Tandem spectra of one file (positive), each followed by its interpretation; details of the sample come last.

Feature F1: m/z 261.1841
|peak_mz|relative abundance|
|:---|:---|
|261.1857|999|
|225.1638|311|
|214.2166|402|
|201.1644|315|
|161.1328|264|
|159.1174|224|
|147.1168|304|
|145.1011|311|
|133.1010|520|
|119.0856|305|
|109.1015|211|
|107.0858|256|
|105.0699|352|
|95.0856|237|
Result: Composition C17H25O2+; not identified further. It comes off at 4.4 min.
Peak formulas, by exact mass: 95.0856 C7H11+; 105.0699 C8H9+; 107.0858 C8H11+; 109.1015 C8H13+; 119.0856 C9H11+; 133.1010 C10H13+; 145.1011 C11H13+; 147.1168 C11H15+; 159.1174 C12H15+; 161.1328 C12H17+; 201.1644 C15H21+ (C2H4O2 lost); 225.1638 C17H21+ (2 H2O lost); 261.1857 C17H25O2+ precursor

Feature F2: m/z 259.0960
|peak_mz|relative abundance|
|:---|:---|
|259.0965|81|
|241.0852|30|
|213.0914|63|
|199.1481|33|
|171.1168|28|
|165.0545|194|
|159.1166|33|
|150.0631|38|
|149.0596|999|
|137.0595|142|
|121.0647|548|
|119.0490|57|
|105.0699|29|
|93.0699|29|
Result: Composition C15H15O4+; not identified further. It comes off at 4.4 min.
Peak formulas, by exact mass: 119.0490 C8H7O+; 121.0647 C8H9O+; 137.0595 C8H9O2+; 149.0596 C9H9O2+; 165.0545 C9H9O3+ (C6H6O lost); 213.0914 C14H13O2+ (CH2O2 lost); 259.0965 C15H15O4+ precursor

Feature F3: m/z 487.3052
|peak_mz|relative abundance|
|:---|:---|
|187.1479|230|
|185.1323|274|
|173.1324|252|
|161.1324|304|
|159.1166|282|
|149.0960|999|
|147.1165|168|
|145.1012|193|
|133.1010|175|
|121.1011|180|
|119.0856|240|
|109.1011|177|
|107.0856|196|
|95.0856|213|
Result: Composition C29H43O6+; not identified further. It comes off at 4.6 min.
Peak formulas, by exact mass: 95.0856 C7H11+; 107.0856 C8H11+; 109.1011 C8H13+; 119.0856 C9H11+; 121.1011 C9H13+; 133.1010 C10H13+; 145.1012 C11H13+; 147.1165 C11H15+; 149.0960 C10H13O+; 159.1166 C12H15+; 161.1324 C12H17+; 173.1324 C13H17+; 185.1323 C14H17+; 187.1479 C14H19+

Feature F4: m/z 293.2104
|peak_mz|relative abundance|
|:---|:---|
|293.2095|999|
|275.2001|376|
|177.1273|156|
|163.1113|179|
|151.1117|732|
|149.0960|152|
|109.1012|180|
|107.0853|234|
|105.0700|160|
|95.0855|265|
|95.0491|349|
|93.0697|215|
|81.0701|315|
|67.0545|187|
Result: Composition C18H29O3+; not identified further. It comes off at 4.6 min.
Peak formulas, by exact mass: 67.0545 C5H7+; 81.0701 C6H9+; 93.0697 C7H9+; 95.0491 C6H7O+; 95.0855 C7H11+; 105.0700 C8H9+; 107.0853 C8H11+; 109.1012 C8H13+; 149.0960 C10H13O+; 151.1117 C10H15O+; 163.1113 C11H15O+; 177.1273 C12H17O+; 275.2001 C18H27O2+ (H2O lost); 293.2095 C18H29O3+ precursor

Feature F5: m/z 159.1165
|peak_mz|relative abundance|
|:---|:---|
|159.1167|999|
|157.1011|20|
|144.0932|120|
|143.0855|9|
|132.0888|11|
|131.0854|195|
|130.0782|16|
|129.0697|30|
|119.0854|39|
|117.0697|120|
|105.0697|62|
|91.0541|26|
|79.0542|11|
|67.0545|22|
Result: Composition C12H15+; not identified further. It comes off at 4.5 min.
Peak formulas, by exact mass: 67.0545 C5H7+ (C7H8 lost); 79.0542 C6H7+ (C6H8 lost); 91.0541 C7H7+ (C5H8 lost); 105.0697 C8H9+ (C4H6 lost); 117.0697 C9H9+ (C3H6 lost); 119.0854 C9H11+ (C3H4 lost); 129.0697 C10H9+ (C2H6 lost); 131.0854 C10H11+ (C2H4 lost); 143.0855 C11H11+ (CH4 lost); 144.0932 C11H12+•; 159.1167 C12H15+ precursor

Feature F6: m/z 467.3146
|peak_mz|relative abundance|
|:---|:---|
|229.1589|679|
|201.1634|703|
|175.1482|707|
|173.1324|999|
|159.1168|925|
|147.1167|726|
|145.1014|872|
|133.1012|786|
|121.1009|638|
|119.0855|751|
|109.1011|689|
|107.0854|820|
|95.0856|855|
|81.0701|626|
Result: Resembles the [M+H-H2O]+ spectrum of Asiatic Acid (CC1CCC2(C(=O)O)CCC3(C)C(=CCC4C5(C)CC(O)C(O)C(C)(CO)C5CCC43C)C2C1C, m/z 471.3469); the precursor differs by -H4. Ion formula C30H43O4+. The scaffold is a hypothesis. It comes off at 4.6 min.
Peak formulas, by exact mass: 81.0701 C6H9+; 95.0856 C7H11+; 107.0854 C8H11+; 109.1011 C8H13+; 119.0855 C9H11+; 121.1009 C9H13+; 133.1012 C10H13+; 145.1014 C11H13+; 147.1167 C11H15+; 159.1168 C12H15+; 173.1324 C13H17+; 175.1482 C13H19+; 201.1634 C15H21+

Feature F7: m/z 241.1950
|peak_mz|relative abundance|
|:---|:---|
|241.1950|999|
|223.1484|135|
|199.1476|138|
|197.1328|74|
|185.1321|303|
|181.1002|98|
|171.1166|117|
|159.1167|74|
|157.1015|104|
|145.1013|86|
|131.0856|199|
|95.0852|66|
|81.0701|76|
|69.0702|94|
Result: Tentative composition C18H25+. It comes off at 4.6 min.
Peak formulas, by exact mass: 69.0702 C5H9+; 81.0701 C6H9+; 95.0852 C7H11+; 131.0856 C10H11+; 145.1013 C11H13+ (C7H12 lost); 157.1015 C12H13+ (C6H12 lost); 159.1167 C12H15+ (C6H10 lost); 171.1166 C13H15+ (C5H10 lost); 185.1321 C14H17+ (C4H8 lost); 197.1328 C15H17+ (C3H8 lost); 199.1476 C15H19+ (C3H6 lost); 241.1950 C18H25+ precursor

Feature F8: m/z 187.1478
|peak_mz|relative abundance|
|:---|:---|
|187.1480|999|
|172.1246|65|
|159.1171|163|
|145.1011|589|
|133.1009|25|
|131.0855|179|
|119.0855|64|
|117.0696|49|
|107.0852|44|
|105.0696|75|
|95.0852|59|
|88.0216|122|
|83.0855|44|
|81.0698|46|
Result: Composition C14H19+; not identified further. It comes off at 4.7 min.
Peak formulas, by exact mass: 81.0698 C6H9+; 83.0855 C6H11+; 95.0852 C7H11+ (C7H8 lost); 105.0696 C8H9+ (C6H10 lost); 107.0852 C8H11+ (C6H8 lost); 117.0696 C9H9+ (C5H10 lost); 119.0855 C9H11+ (C5H8 lost); 131.0855 C10H11+ (C4H8 lost); 133.1009 C10H13+ (C4H6 lost); 145.1011 C11H13+ (C3H6 lost); 159.1171 C12H15+ (C2H4 lost); 172.1246 C13H16+•; 187.1480 C14H19+ precursor

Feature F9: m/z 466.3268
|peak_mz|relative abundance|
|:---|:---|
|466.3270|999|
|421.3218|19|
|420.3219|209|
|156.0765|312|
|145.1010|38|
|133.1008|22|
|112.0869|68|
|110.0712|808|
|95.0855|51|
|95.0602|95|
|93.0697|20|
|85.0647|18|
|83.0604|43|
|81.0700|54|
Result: Composition C25H44N3O5+; not identified further. It comes off at 4.5 min.
Peak formulas, by exact mass: 81.0700 C6H9+; 83.0604 C4H7N2+; 95.0602 C5H7N2+; 95.0855 C7H11+; 110.0712 C5H8N3+; 112.0869 C5H10N3+; 145.1010 C11H13+; 156.0765 C6H10N3O2+; 420.3219 C24H42N3O3+ (CH2O2 lost); 466.3270 C25H44N3O5+ precursor

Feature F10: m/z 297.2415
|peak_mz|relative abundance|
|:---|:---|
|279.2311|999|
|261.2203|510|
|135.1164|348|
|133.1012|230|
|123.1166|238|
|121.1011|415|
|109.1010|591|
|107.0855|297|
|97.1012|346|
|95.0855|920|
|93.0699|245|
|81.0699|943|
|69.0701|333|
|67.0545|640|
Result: Composition C18H33O3+; not identified further. It comes off at 4.4 min.
Peak formulas, by exact mass: 67.0545 C5H7+; 69.0701 C5H9+; 81.0699 C6H9+; 93.0699 C7H9+; 95.0855 C7H11+; 97.1012 C7H13+; 107.0855 C8H11+; 109.1010 C8H13+; 121.1011 C9H13+; 123.1166 C9H15+; 133.1012 C10H13+; 135.1164 C10H15+; 261.2203 C18H29O+ (2 H2O lost); 279.2311 C18H31O2+ (H2O lost)

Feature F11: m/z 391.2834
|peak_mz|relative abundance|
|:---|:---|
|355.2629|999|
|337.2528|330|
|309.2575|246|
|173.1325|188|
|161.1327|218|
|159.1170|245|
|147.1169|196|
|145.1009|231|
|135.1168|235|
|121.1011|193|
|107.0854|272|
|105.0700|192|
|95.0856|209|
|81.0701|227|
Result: [M+H-H2O]+ of cholic acid (C24H40O5); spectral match. CC(CCC(=O)O)C1CCC2C3C(O)CC4CC(O)CCC4(C)C3CC(O)C12C. Class: Lipids and lipid-like molecules / Steroids and steroid derivatives. It comes off at 4.3 min.
Peak formulas, by exact mass: 81.0701 C6H9+; 95.0856 C7H11+; 105.0700 C8H9+; 107.0854 C8H11+; 121.1011 C9H13+; 135.1168 C10H15+; 145.1009 C11H13+; 147.1169 C11H15+; 159.1170 C12H15+; 161.1327 C12H17+; 173.1325 C13H17+; 309.2575 C23H33+ (CH6O4 lost); 337.2528 C24H33O+ (3 H2O lost); 355.2629 C24H35O2+ (2 H2O lost)

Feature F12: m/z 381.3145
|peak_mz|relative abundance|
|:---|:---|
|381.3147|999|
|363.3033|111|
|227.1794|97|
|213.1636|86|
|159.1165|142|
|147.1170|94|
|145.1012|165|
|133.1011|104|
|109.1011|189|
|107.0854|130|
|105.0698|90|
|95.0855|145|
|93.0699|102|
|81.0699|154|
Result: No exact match. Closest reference: 24-oxocholesterol (LMST01010133), CC(C)C(=O)CCC(C)C1CCC2C3CC=C4CC(O)CCC4(C)C3CCC12C ([M+H-H2O]+ 383.3308), shifted by -2.0157 (-H2). That gives C27H41O+. The link is tentative. It comes off at 4.4 min.
Peak formulas, by exact mass: 81.0699 C6H9+; 93.0699 C7H9+; 95.0855 C7H11+; 105.0698 C8H9+; 107.0854 C8H11+; 109.1011 C8H13+; 133.1011 C10H13+; 145.1012 C11H13+; 147.1170 C11H15+; 159.1165 C12H15+; 213.1636 C16H21+; 227.1794 C17H23+; 363.3033 C27H39+ (H2O lost); 381.3147 C27H41O+ precursor

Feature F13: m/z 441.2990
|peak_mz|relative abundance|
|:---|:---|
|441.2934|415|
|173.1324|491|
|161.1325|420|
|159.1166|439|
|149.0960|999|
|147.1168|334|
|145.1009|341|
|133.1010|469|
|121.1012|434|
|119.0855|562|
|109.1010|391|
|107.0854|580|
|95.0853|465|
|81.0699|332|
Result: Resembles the [M+H]+ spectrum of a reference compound (COC(=O)C1(C)CCC2(C)CCC3(C)C(=C2C1)CC(=O)C1C2(C)CCC(=O)C(C)(C)C2CCC13C, m/z 483.3469); the precursor differs by -C3H6. Ion C28H41O4+, neutral C28H40O4. The link is tentative. It comes off at 4.6 min.
Peak formulas, by exact mass: 81.0699 C6H9+; 95.0853 C7H11+; 107.0854 C8H11+; 109.1010 C8H13+; 119.0855 C9H11+; 121.1012 C9H13+; 133.1010 C10H13+; 145.1009 C11H13+; 147.1168 C11H15+; 149.0960 C10H13O+; 159.1166 C12H15+; 161.1325 C12H17+; 173.1324 C13H17+

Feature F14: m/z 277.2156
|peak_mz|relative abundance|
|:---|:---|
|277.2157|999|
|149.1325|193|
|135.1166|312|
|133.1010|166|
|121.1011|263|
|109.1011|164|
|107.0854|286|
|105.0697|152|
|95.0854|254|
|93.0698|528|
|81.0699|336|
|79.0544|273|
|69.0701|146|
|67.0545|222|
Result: Composition C18H29O2+; not identified further. It comes off at 4.4 min.
Peak formulas, by exact mass: 67.0545 C5H7+; 69.0701 C5H9+; 79.0544 C6H7+; 81.0699 C6H9+; 93.0698 C7H9+; 95.0854 C7H11+; 105.0697 C8H9+; 107.0854 C8H11+; 109.1011 C8H13+; 121.1011 C9H13+; 133.1010 C10H13+; 135.1166 C10H15+; 149.1325 C11H17+; 277.2157 C18H29O2+ precursor

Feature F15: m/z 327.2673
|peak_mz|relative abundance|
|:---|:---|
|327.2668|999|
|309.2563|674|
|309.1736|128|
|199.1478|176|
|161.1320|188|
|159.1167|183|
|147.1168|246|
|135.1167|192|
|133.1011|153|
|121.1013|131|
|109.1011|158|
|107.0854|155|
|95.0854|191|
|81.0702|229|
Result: Composition C23H35O+; not identified further. Class: Steroids and steroid derivatives. It comes off at 4.5 min.
Chance of each structure: 0.11 C#CC(C)C1CCC2C3CC=C4CC(O)CCC4(C)C3CCC12C as [M+H]+; 0.04 C=C1C=CCC23CCC4C(CCC5CC(O)CCC54C)C2CCC13 as [M+H]+; 0.03 CC12CCC(O)CC1=CCC1C2CCC2(C)C(CCCC=O)CCC12 as [M+H-H2O]+; 0.82 none of these
Peak formulas, by exact mass: 81.0702 C6H9+; 95.0854 C7H11+; 107.0854 C8H11+; 109.1011 C8H13+; 121.1013 C9H13+; 133.1011 C10H13+; 135.1167 C10H15+; 147.1168 C11H15+; 159.1167 C12H15+; 161.1320 C12H17+; 199.1478 C15H19+; 309.2563 C23H33+ (H2O lost); 327.2668 C23H35O+ precursor

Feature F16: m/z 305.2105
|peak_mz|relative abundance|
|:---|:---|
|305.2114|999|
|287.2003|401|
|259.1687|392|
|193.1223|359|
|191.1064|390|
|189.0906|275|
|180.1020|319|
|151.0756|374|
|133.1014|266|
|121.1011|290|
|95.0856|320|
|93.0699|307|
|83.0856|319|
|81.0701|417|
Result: Composition C19H29O3+; not identified further. It comes off at 4.5 min.
Chance of each structure for C19H28O3 [M+H]+: 0.19 11-Ketoandrosterone, CC12CC(=O)C3C(CCC4CC(O)CCC43C)C1CCC2=O; 0.04 CC1CCC2(C)C(=O)CCCC2C1(C)CCC1=CC(=O)OC1; 0.77 none of these
Peak formulas, by exact mass: 81.0701 C6H9+; 83.0856 C6H11+; 93.0699 C7H9+; 95.0856 C7H11+; 121.1011 C9H13+; 133.1014 C10H13+; 151.0756 C9H11O2+; 189.0906 C12H13O2+; 191.1064 C12H15O2+; 193.1223 C12H17O2+; 259.1687 C17H23O2+ (C2H6O lost); 287.2003 C19H27O2+ (H2O lost); 305.2114 C19H29O3+ precursor

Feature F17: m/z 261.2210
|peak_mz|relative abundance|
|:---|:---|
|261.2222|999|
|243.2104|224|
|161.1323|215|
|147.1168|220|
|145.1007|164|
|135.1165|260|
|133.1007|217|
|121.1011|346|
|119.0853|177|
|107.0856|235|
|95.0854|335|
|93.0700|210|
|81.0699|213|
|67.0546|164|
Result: Composition C18H29O+; not identified further. It comes off at 4.4 min.
Peak formulas, by exact mass: 67.0546 C5H7+; 81.0699 C6H9+; 93.0700 C7H9+; 95.0854 C7H11+; 107.0856 C8H11+; 119.0853 C9H11+; 121.1011 C9H13+; 133.1007 C10H13+; 135.1165 C10H15+; 145.1007 C11H13+; 147.1168 C11H15+; 161.1323 C12H17+; 243.2104 C18H27+ (H2O lost); 261.2222 C18H29O+ precursor

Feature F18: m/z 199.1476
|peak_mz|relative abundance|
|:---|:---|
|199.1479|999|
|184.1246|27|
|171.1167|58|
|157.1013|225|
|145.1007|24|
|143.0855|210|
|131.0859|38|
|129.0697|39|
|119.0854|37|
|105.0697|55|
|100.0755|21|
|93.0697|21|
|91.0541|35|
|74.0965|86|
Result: Composition C15H19+; not identified further. It comes off at 4.5 min.
Peak formulas, by exact mass: 91.0541 C7H7+; 93.0697 C7H9+; 105.0697 C8H9+ (C7H10 lost); 119.0854 C9H11+ (C6H8 lost); 129.0697 C10H9+ (C5H10 lost); 131.0859 C10H11+ (C5H8 lost); 143.0855 C11H11+ (C4H8 lost); 145.1007 C11H13+ (C4H6 lost); 157.1013 C12H13+ (C3H6 lost); 171.1167 C13H15+ (C2H4 lost); 184.1246 C14H16+•; 199.1479 C15H19+ precursor

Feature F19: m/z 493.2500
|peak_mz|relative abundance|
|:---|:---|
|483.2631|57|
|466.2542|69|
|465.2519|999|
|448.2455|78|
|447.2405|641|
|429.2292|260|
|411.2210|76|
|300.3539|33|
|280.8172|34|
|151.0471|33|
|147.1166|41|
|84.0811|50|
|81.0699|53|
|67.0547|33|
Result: No annotation. It comes off at 4.7 min.

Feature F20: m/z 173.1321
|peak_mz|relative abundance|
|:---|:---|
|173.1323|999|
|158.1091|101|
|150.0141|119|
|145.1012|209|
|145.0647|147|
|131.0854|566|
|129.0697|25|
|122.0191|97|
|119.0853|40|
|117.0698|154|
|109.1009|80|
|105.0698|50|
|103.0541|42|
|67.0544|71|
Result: Composition C13H17+; not identified further. It comes off at 4.6 min.
Peak formulas, by exact mass: 67.0544 C5H7+; 103.0541 C8H7+ (C5H10 lost); 105.0698 C8H9+ (C5H8 lost); 109.1009 C8H13+ (C5H4 lost); 117.0698 C9H9+ (C4H8 lost); 119.0853 C9H11+ (C4H6 lost); 129.0697 C10H9+ (C3H8 lost); 131.0854 C10H11+ (C3H6 lost); 145.1012 C11H13+ (C2H4 lost); 158.1091 C12H14+•; 173.1323 C13H17+ precursor

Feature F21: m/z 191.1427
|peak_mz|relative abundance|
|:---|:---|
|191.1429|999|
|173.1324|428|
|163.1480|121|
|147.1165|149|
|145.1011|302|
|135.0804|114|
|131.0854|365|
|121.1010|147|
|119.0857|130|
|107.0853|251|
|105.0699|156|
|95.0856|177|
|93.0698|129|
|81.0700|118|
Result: Composition C13H19O+; not identified further. It comes off at 4.7 min.
Peak formulas, by exact mass: 81.0700 C6H9+; 93.0698 C7H9+ (C6H10O lost); 95.0856 C7H11+ (C6H8O lost); 105.0699 C8H9+ (C5H10O lost); 107.0853 C8H11+ (C5H8O lost); 119.0857 C9H11+ (C4H8O lost); 121.1010 C9H13+ (C4H6O lost); 131.0854 C10H11+ (C3H8O lost); 135.0804 C9H11O+ (C4H8 lost); 145.1011 C11H13+ (C2H6O lost); 147.1165 C11H15+ (C2H4O lost); 163.1480 C12H19+ (CO lost); 173.1324 C13H17+ (H2O lost); 191.1429 C13H19O+ precursor

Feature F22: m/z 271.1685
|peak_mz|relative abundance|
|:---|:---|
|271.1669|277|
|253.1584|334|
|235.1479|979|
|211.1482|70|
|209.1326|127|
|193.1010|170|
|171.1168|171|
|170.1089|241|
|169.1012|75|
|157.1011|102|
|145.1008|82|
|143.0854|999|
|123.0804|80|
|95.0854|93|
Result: Composition C18H23O2+; not identified further. It comes off at 4.6 min.
Peak formulas, by exact mass: 95.0854 C7H11+; 123.0804 C8H11O+; 143.0854 C11H11+; 145.1008 C11H13+; 157.1011 C12H13+; 169.1012 C13H13+; 170.1089 C13H14+•; 171.1168 C13H15+; 193.1010 C15H13+ (C3H10O2 lost); 209.1326 C16H17+ (C2H6O2 lost); 211.1482 C16H19+ (C2H4O2 lost); 235.1479 C18H19+ (2 H2O lost); 253.1584 C18H21O+ (H2O lost); 271.1669 C18H23O2+ precursor

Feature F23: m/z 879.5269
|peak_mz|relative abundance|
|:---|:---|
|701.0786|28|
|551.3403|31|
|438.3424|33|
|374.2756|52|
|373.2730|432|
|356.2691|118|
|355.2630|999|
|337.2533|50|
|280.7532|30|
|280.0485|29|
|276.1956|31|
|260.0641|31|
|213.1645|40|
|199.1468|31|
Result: Not annotated. It comes off at 4.3 min.

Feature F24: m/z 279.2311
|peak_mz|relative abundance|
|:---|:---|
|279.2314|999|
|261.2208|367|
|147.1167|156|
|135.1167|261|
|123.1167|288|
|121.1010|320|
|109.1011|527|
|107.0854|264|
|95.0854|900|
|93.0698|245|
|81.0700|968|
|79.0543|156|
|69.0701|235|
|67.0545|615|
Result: Composition C18H31O2+; not identified further. Class: Fatty Acyls. It comes off at 4.4 min.
Peak formulas, by exact mass: 67.0545 C5H7+; 69.0701 C5H9+; 79.0543 C6H7+; 81.0700 C6H9+; 93.0698 C7H9+; 95.0854 C7H11+; 107.0854 C8H11+; 109.1011 C8H13+; 121.1010 C9H13+; 123.1167 C9H15+; 135.1167 C10H15+; 147.1167 C11H15+; 261.2208 C18H29O+ (H2O lost); 279.2314 C18H31O2+ precursor

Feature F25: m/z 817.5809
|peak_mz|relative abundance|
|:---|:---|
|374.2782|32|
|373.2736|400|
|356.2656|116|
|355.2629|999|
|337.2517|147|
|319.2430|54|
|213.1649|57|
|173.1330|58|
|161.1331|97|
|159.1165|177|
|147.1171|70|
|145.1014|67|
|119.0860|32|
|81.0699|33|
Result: Composition C48H81O10+; not identified further. Class: Steroids and steroid derivatives. It comes off at 4.5 min.
Chance of each structure for C24H40O5 [2M+H]+: 0.30 Muricholic acid, CC(CCC(=O)O)C1CCC2C3C(O)C(O)C4CC(O)CCC4(C)C3CCC12C; 0.70 none of these
Peak formulas, by exact mass: 145.1014 C11H13+; 147.1171 C11H15+; 159.1165 C12H15+; 161.1331 C12H17+; 173.1330 C13H17+; 319.2430 C24H31+; 337.2517 C24H33O+; 355.2629 C24H35O2+; 373.2736 C24H37O3+

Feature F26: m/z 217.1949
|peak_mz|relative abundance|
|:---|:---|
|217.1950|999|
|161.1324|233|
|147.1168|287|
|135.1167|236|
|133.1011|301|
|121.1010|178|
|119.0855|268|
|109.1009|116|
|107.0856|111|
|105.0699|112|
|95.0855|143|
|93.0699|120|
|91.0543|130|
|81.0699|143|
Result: Composition C16H25+; not identified further. It comes off at 4.6 min.
Peak formulas, by exact mass: 81.0699 C6H9+; 91.0543 C7H7+; 93.0699 C7H9+; 95.0855 C7H11+; 105.0699 C8H9+; 107.0856 C8H11+; 109.1009 C8H13+; 119.0855 C9H11+ (C7H14 lost); 121.1010 C9H13+ (C7H12 lost); 133.1011 C10H13+ (C6H12 lost); 135.1167 C10H15+ (C6H10 lost); 147.1168 C11H15+ (C5H10 lost); 161.1324 C12H17+ (C4H8 lost); 217.1950 C16H25+ precursor

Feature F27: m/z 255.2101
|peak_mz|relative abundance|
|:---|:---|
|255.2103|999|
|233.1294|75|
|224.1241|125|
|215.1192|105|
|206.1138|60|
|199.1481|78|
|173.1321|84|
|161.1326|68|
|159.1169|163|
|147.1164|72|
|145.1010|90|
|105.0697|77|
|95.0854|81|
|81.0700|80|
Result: Composition C19H27+; not identified further. It comes off at 4.5 min.
Chance of each structure: 0.17 Androsterone, CC12CCC3C(CCC4CC(O)CCC43C)C1CCC2=O as [M+H-2H2O]+; 0.16 CC12CCCC1C1=CC=C3C=CCCC3(C)C1CC2 as [M+H]+; 0.67 none of these
Peak formulas, by exact mass: 81.0700 C6H9+; 95.0854 C7H11+; 105.0697 C8H9+; 145.1010 C11H13+; 147.1164 C11H15+; 159.1169 C12H15+ (C7H12 lost); 161.1326 C12H17+ (C7H10 lost); 173.1321 C13H17+ (C6H10 lost); 199.1481 C15H19+ (C4H8 lost); 255.2103 C19H27+ precursor

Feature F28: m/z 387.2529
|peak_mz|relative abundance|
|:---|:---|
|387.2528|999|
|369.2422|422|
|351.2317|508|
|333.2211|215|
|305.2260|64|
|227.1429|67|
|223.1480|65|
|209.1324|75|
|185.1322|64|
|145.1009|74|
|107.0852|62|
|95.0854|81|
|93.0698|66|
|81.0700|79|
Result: Composition C24H35O4+; not identified further. Class: Steroids and steroid derivatives. It comes off at 4.5 min.
Peak formulas, by exact mass: 81.0700 C6H9+; 93.0698 C7H9+; 95.0854 C7H11+; 107.0852 C8H11+; 145.1009 C11H13+; 185.1322 C14H17+; 209.1324 C16H17+; 223.1480 C17H19+; 227.1429 C16H19O+; 305.2260 C23H29+ (CH6O4 lost); 333.2211 C24H29O+ (3 H2O lost); 351.2317 C24H31O2+ (2 H2O lost); 369.2422 C24H33O3+ (H2O lost); 387.2528 C24H35O4+ precursor

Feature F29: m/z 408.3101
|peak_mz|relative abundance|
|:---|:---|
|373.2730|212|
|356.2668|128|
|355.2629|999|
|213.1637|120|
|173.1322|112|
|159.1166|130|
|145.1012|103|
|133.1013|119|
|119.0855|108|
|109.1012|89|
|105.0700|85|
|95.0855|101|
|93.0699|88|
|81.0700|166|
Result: Composition C24H42NO4+; not identified further. Class: Steroids and steroid derivatives. It comes off at 4.3 min.
Chance of each structure for C24H38O4 [M+NH4]+: 0.37 Apocholic acid, CC(CCC(=O)O)C1CCC2=C3CCC4CC(O)CCC4(C)C3CC(O)C21C; 0.07 7alpha-hydroxy-3-oxo-5beta-cholan-24-oate, CC(CCC(=O)O)C1CCC2C3C(O)CC4CC(=O)CCC4(C)C3CCC12C; 0.56 none of these
Peak formulas, by exact mass: 81.0700 C6H9+; 93.0699 C7H9+; 95.0855 C7H11+; 105.0700 C8H9+; 109.1012 C8H13+; 119.0855 C9H11+; 133.1013 C10H13+; 145.1012 C11H13+; 159.1166 C12H15+; 173.1322 C13H17+; 213.1637 C16H21+; 355.2629 C24H35O2+ (2 H2O + NH3 lost); 373.2730 C24H37O3+ (H2O + NH3 lost)

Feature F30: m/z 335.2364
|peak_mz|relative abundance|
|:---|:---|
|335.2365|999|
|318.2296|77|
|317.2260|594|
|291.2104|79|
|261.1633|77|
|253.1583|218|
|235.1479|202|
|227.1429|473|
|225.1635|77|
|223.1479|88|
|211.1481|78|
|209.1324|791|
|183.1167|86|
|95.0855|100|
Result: Tentative composition C24H31O+. It comes off at 4.6 min.
Peak formulas, by exact mass: 95.0855 C7H11+; 183.1167 C14H15+; 209.1324 C16H17+; 211.1481 C16H19+; 223.1479 C17H19+; 225.1635 C17H21+; 227.1429 C16H19O+; 235.1479 C18H19+; 253.1583 C18H21O+ (C6H10 lost); 261.1633 C20H21+ (C4H10O lost); 291.2104 C22H27+ (C2H4O lost); 317.2260 C24H29+ (H2O lost); 335.2365 C24H31O+ precursor

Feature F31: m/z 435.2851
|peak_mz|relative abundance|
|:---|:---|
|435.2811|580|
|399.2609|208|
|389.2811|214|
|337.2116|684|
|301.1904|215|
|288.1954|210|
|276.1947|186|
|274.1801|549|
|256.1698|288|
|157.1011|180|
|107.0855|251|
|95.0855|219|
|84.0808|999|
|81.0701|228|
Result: No annotation. It comes off at 4.4 min.

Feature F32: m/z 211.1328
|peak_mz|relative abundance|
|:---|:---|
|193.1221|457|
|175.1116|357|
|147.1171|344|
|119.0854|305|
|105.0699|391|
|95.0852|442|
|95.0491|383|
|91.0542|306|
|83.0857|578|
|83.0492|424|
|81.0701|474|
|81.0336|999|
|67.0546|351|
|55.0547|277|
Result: Composition C12H19O3+; not identified further. It comes off at 4.7 min.
Peak formulas, by exact mass: 55.0547 C4H7+; 67.0546 C5H7+; 81.0336 C5H5O+; 81.0701 C6H9+; 83.0492 C5H7O+; 83.0857 C6H11+; 91.0542 C7H7+; 95.0491 C6H7O+; 95.0852 C7H11+; 105.0699 C8H9+; 119.0854 C9H11+ (C3H8O3 lost); 147.1171 C11H15+ (CH2O2 + H2O lost); 175.1116 C12H15O+ (2 H2O lost); 193.1221 C12H17O2+ (H2O lost)

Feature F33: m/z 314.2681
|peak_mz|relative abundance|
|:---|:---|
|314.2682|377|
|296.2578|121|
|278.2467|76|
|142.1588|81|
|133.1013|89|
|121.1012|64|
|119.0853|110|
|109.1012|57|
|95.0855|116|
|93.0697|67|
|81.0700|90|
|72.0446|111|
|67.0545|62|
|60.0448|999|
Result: Composition C18H36NO3+; not identified further. It comes off at 4.6 min.
Chance of each structure for C18H35NO3 [M+H]+: 0.06 12-[5-hydroxy-6-(hydroxymethyl)piperidin-2-yl]dodecan-2-one, CC(=O)CCCCCCCCCCC1CCC(O)C(CO)N1; 0.05 Prosopinine, CCC(=O)CCCCCCCCCC1CCC(O)C(CO)N1; 0.04 12-[5-hydroxy-6-(hydroxymethyl)piperidin-2-yl]dodecan-6-one, CCCCCC(=O)CCCCCCC1CCC(O)C(CO)N1; 0.85 none of these
Peak formulas, by exact mass: 60.0448 C2H6NO+; 67.0545 C5H7+; 72.0446 C3H6NO+; 81.0700 C6H9+; 93.0697 C7H9+; 95.0855 C7H11+; 109.1012 C8H13+; 119.0853 C9H11+; 121.1012 C9H13+; 133.1013 C10H13+; 142.1588 C9H20N+; 278.2467 C18H32NO+ (2 H2O lost); 296.2578 C18H34NO2+ (H2O lost); 314.2682 C18H36NO3+ precursor

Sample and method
Organism: Mus musculus
Mass spectrometer: Q Exactive
Preparation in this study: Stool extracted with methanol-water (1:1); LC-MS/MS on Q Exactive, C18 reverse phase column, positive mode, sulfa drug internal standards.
Sample: strain: C57BL/6N; treatment: BBS (control); time: necropsy; material: stool; sleep: sleep deprivation; method: C18 reverse phase, positive mode, Q Exactive; extract: methanol-water (1:1); latitude and longitude as deposited: 42.06 N, 87.67 W
Data set: ONR Primary - Stool
Tags: sleep, GNPS, ONR, Stool, Metabolomics
